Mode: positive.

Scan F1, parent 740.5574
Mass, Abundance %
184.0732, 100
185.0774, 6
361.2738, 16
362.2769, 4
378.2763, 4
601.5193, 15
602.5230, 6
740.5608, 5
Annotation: Lipid: PC O-34:4 (C42H78NO7P, [M+H]+). Only the total of carbons and double bonds is known. tR 9.8 min.
Peaks:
- m/z 361.2738 C23H37O3+
- m/z 378.2763 C19H41NO4P+
- m/z 601.5193 C39H69O4+
- m/z 740.5608 C42H79NO7P+ (precursor)

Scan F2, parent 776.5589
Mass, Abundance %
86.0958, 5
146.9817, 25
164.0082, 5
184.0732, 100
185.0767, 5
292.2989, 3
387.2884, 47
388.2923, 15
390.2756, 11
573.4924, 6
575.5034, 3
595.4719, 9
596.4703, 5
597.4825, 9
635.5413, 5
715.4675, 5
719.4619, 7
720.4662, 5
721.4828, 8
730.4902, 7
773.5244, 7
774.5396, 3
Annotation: Ion formula C45H79NO7P+; adduct and structure open. Estimated probability 0.92. tR 9.5 min.
Peaks:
- m/z 86.0958 C5H12N+
- m/z 387.2884 C25H39O3+
- m/z 390.2756 C20H41NO4P+
- m/z 635.5413 C43H71O3+

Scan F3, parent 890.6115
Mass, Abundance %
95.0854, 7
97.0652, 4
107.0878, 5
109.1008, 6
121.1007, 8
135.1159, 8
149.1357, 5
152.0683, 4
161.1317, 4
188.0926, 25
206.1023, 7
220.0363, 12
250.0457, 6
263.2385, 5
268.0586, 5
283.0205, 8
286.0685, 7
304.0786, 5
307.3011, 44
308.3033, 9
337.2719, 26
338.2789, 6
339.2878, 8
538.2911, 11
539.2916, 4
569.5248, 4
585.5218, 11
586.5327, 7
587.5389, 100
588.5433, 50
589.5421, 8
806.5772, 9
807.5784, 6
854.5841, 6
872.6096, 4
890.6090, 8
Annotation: C47H89NO12P+; most likely C47H88NO12P as [M+H]+. No structure assigned. Estimated probability 0.95. tR 9.3 min.
Chance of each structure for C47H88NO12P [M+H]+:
- 0.13 CCCCCC=CCC=CCCCCCCCC(=O)OC(COCCCCCCCCC=CCCCCCCCC)COP(=O)(O)OCCNCC1(O)OCC(O)C(O)C1O (in silico)
- 0.87 other
Peaks:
- m/z 95.0854 C7H11+
- m/z 97.0652 C6H9O+
- m/z 109.1008 C8H13+
- m/z 121.1007 C9H13+
- m/z 135.1159 C10H15+
- m/z 161.1317 C12H17+
- m/z 188.0926 C8H14NO4+
- m/z 206.1023 C8H16NO5+
- m/z 220.0363 C7H11NO5P+
- m/z 268.0586 C8H15NO7P+
- m/z 283.0205 C8H12O9P+
- m/z 286.0685 C8H17NO8P+
- m/z 304.0786 C8H19NO9P+
- m/z 586.5327 C35H73NO3P+
- m/z 587.5389 C39H71O3+
- m/z 890.6090 C47H89NO12P+ (precursor)

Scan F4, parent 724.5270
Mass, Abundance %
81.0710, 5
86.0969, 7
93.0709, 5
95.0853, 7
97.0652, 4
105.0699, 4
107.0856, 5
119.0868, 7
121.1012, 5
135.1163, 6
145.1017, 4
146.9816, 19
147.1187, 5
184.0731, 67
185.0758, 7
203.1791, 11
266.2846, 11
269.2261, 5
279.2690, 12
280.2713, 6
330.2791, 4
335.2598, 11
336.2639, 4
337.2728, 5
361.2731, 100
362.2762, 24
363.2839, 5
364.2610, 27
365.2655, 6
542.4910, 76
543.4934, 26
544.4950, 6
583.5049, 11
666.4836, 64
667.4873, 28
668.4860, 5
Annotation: Ion formula C41H75NO7P+; adduct and structure open. Estimated probability 0.99. tR 8.9 min.
Peaks:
- m/z 86.0969 C5H12N+
- m/z 93.0709 C7H9+
- m/z 95.0853 C7H11+
- m/z 105.0699 C8H9+
- m/z 107.0856 C8H11+
- m/z 121.1012 C9H13+
- m/z 135.1163 C10H15+
- m/z 145.1017 C11H13+
- m/z 203.1791 C15H23+
- m/z 266.2846 C18H36N+
- m/z 269.2261 C20H29+
- m/z 279.2690 C19H35O+
- m/z 330.2791 C22H36NO+
- m/z 337.2728 C21H37O3+
- m/z 361.2731 C23H37O3+
- m/z 364.2610 C18H39NO4P+
- m/z 666.4836 C38H69NO6P+ loss of C3H6O

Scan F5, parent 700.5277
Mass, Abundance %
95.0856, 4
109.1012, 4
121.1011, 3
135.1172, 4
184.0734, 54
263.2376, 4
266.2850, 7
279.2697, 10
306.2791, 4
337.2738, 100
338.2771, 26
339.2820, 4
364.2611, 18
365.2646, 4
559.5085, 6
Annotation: Ion formula C39H75NO7P+; adduct and structure open. Estimated probability 1.00. tR 9.6 min.
Peaks:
- m/z 95.0856 C7H11+
- m/z 263.2376 C18H31O+
- m/z 266.2850 C18H36N+
- m/z 337.2738 C21H37O3+
- m/z 364.2611 C18H39NO4P+
- m/z 559.5085 C37H67O3+

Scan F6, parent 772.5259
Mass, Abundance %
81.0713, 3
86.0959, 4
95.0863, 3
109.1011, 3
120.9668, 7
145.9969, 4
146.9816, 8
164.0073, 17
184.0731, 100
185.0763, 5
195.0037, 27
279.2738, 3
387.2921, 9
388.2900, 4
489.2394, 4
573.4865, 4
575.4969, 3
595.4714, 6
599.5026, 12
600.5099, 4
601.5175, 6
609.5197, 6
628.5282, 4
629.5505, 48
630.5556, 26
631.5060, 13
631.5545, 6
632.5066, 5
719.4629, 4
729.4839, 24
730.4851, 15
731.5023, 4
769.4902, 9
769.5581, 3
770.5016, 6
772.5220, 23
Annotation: Ion formula C43H76NNaO7P+; adduct and structure open. Another ion of the same compound would help confirm this. Estimated probability 0.93. tR 9.4 min.
Peaks:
- m/z 145.9969 C2H6NNaO3P+
- m/z 146.9816 C2H5NaO4P+
- m/z 164.0073 C6H5NaO4+•
- m/z 195.0037 C3H9NaO6P+
- m/z 631.5060 C41H68NaO3+
- m/z 729.4839 C41H71NaO7P+ loss of C2H5N
- m/z 731.5023 C43H72O7P+ loss of H4NNa
- m/z 772.5220 C43H76NNaO7P+ (precursor)

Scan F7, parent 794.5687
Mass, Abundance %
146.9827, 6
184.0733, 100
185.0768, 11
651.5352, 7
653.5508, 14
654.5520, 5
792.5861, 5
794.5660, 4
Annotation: Ion formula C45H81NO8P+; adduct and structure open. Estimated probability 0.99. tR 10.0 min.
Peaks:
- m/z 651.5352 C43H71O4+
- m/z 653.5508 C43H73O4+
- m/z 794.5660 C45H81NO8P+ (precursor)

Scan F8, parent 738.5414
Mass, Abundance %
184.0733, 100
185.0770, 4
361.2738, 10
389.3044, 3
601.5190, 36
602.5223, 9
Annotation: ether phosphatidylcholine; PC O-34:5; C42H76NO7P; [M+H]+. Only the total of carbons and double bonds is known. tR 9.7 min.
Peaks:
- m/z 361.2738 C23H37O3+
- m/z 601.5190 C39H69O4+

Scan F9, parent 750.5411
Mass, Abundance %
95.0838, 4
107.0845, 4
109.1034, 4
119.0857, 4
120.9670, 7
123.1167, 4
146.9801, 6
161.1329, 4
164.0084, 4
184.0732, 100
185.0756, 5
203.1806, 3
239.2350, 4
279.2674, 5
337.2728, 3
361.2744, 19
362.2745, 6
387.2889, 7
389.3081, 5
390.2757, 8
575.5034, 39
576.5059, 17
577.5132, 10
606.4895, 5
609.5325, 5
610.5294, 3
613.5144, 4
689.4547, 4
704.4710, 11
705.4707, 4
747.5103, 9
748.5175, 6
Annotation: Ion formula C43H77NO7P+; adduct and structure open. Likely class: Glycerophospholipids. Estimated probability 0.91. tR 9.1 min.
Peaks:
- m/z 161.1329 C12H17+
- m/z 279.2674 C19H35O+
- m/z 361.2744 C23H37O3+
- m/z 387.2889 C25H39O3+
- m/z 390.2757 C20H41NO4P+
- m/z 575.5034 C37H67O4+
- m/z 606.4895 C40H64NO3+

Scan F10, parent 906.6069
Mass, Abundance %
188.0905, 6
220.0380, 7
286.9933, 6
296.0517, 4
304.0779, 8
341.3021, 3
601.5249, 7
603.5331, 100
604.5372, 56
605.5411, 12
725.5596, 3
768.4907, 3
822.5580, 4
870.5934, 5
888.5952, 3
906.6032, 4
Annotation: Ion formula C47H89NO13P+; adduct and structure open. Likely class: Glycerophospholipids. Estimated probability 0.99. tR 9.0 min.
Peaks:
- m/z 220.0380 C7H11NO5P+
- m/z 603.5331 C39H71O4+
- m/z 906.6032 C47H89NO13P+ (precursor)

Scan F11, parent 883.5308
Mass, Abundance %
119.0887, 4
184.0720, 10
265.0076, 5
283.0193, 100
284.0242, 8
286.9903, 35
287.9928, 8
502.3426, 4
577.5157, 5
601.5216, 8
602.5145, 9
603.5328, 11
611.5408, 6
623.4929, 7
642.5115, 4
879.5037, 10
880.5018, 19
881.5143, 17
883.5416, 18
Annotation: C45H81NaO13P+; most likely C45H81O13P as [M+Na]+. No structure assigned. Estimated probability 0.91. tR 8.1 min.
Peaks:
- m/z 265.0076 C6H11NaO8P+
- m/z 283.0193 C6H13NaO9P+
- m/z 577.5157 C35H70NaO4+
- m/z 601.5216 C39H69O4+
- m/z 611.5408 C41H71O3+
- m/z 883.5416 C45H81NaO13P+ (precursor)

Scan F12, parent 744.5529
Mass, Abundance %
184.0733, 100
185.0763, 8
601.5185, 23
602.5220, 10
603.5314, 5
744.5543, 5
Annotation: Ion formula C41H79NO8P+; adduct and structure open. Likely class: Glycerophospholipids. Estimated probability 0.99. tR 9.7 min.
Peaks:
- m/z 601.5185 C39H69O4+
- m/z 744.5543 C41H79NO8P+ (precursor)

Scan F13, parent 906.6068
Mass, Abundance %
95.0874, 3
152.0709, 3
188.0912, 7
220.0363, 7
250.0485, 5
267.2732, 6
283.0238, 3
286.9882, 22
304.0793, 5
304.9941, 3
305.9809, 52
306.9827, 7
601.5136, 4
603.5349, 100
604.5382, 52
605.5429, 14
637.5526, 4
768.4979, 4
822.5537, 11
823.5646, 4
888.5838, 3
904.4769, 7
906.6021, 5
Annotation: C47H89NO13P+; most likely C47H88NO13P as [M+H]+. No structure assigned. Estimated probability 0.96. tR 9.5 min.
Chance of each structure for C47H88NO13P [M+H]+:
- 0.46 CCCCCC=CCC=CCCCCCCCC(=O)OC(COC(=O)CCCCCCCCCCCCCCCCC)COP(=O)(O)OCCNCC1(O)OCC(O)C(O)C1O
- 0.54 other
Peaks:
- m/z 188.0912 C8H14NO4+
- m/z 220.0363 C7H11NO5P+
- m/z 250.0485 C8H13NO6P+
- m/z 304.0793 C8H19NO9P+
- m/z 603.5349 C39H71O4+
- m/z 906.6021 C47H89NO13P+ (precursor)

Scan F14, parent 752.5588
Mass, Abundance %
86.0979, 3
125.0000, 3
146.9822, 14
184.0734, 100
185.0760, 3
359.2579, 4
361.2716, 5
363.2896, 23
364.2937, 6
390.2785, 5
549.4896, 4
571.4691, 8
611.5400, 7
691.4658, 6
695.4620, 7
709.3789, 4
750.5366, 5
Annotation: Ion formula C43H79NO7P+; adduct and structure open. Estimated probability 0.94. tR 10.2 min.
Peaks:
- m/z 359.2579 C23H35O3+
- m/z 363.2896 C23H39O3+
- m/z 390.2785 C27H36NO+
- m/z 611.5400 C41H71O3+

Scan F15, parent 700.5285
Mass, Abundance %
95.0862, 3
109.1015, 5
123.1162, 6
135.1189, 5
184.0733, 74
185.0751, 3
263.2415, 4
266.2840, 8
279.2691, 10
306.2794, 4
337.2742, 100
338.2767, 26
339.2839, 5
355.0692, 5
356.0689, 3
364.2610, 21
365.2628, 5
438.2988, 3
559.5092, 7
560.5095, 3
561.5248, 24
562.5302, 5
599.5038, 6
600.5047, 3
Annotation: Ion formula C39H75NO7P+; adduct and structure open. Likely class: Glycerophospholipids. Estimated probability 1.00. tR 10.2 min.
Peaks:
- m/z 109.1015 C8H13+
- m/z 123.1162 C9H15+
- m/z 266.2840 C18H36N+
- m/z 279.2691 C19H35O+
- m/z 337.2742 C21H37O3+
- m/z 364.2610 C18H39NO4P+
- m/z 559.5092 C37H67O3+
- m/z 561.5248 C37H69O3+
- m/z 599.5038 C39H67O4+

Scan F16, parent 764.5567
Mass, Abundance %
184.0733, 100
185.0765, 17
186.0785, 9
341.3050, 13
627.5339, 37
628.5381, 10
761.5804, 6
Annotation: Lipid: PC O-36:6 (C44H78NO7P, [M+H]+). tR 10.4 min.
Peaks:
- m/z 341.3050 C21H41O3+
- m/z 627.5339 C41H71O4+

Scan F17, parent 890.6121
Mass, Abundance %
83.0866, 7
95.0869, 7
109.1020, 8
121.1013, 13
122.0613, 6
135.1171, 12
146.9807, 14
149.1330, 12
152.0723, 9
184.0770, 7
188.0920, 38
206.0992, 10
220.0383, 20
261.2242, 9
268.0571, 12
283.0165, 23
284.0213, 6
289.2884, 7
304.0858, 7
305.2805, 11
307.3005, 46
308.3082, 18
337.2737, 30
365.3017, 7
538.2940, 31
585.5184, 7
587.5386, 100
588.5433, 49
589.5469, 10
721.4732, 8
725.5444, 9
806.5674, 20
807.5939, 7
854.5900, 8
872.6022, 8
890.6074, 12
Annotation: C47H89NO12P+; most likely C47H88NO12P as [M+H]+. No structure assigned. Likely class: Glycerophospholipids. Estimated probability 0.93. tR 8.9 min.
Chance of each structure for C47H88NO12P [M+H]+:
- 0.13 CCCCCC=CCC=CCCCCCCCC(=O)OC(COCCCCCCCCC=CCCCCCCCC)COP(=O)(O)OCCNCC1(O)OCC(O)C(O)C1O (in silico)
- 0.87 other
Peaks:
- m/z 109.1020 C8H13+
- m/z 121.1013 C9H13+
- m/z 135.1171 C10H15+
- m/z 146.9807 C3HNO6+•
- m/z 149.1330 C11H17+
- m/z 188.0920 C8H14NO4+
- m/z 268.0571 C12H12O7+•
- m/z 283.0165 C15H8O4P+
- m/z 289.2884 C21H37+
- m/z 307.3005 C21H39O+
- m/z 337.2737 C21H37O3+
- m/z 587.5386 C39H71O3+
- m/z 854.5900 C47H85NO10P+ loss of 2 H2O
- m/z 872.6022 C47H87NO11P+ loss of H2O
- m/z 890.6074 C47H89NO12P+ (precursor)

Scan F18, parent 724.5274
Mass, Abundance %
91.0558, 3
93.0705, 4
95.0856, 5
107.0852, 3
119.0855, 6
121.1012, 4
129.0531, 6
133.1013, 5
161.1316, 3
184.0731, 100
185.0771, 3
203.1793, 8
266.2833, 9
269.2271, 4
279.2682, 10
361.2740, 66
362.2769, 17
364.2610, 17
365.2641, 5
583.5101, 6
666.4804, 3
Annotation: Ion formula C41H75NO7P+; adduct and structure open. Likely class: Glycerophospholipids. Estimated probability 0.99. tR 9.5 min.
Peaks:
- m/z 95.0856 C7H11+
- m/z 119.0855 C9H11+
- m/z 121.1012 C9H13+
- m/z 133.1013 C10H13+
- m/z 203.1793 C15H23+
- m/z 269.2271 C20H29+
- m/z 279.2682 C19H35O+
- m/z 361.2740 C23H37O3+
- m/z 364.2610 C18H39NO4P+
- m/z 583.5101 C39H67O3+

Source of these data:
Acquired on: maXis
Sample: a blank or control run
Material: food
Extract: ethanol
Method: C18 RP-UPLC, Bruker maXis Impact QTOF
Study: ONR - Human Diet - QTOF
Keywords: food
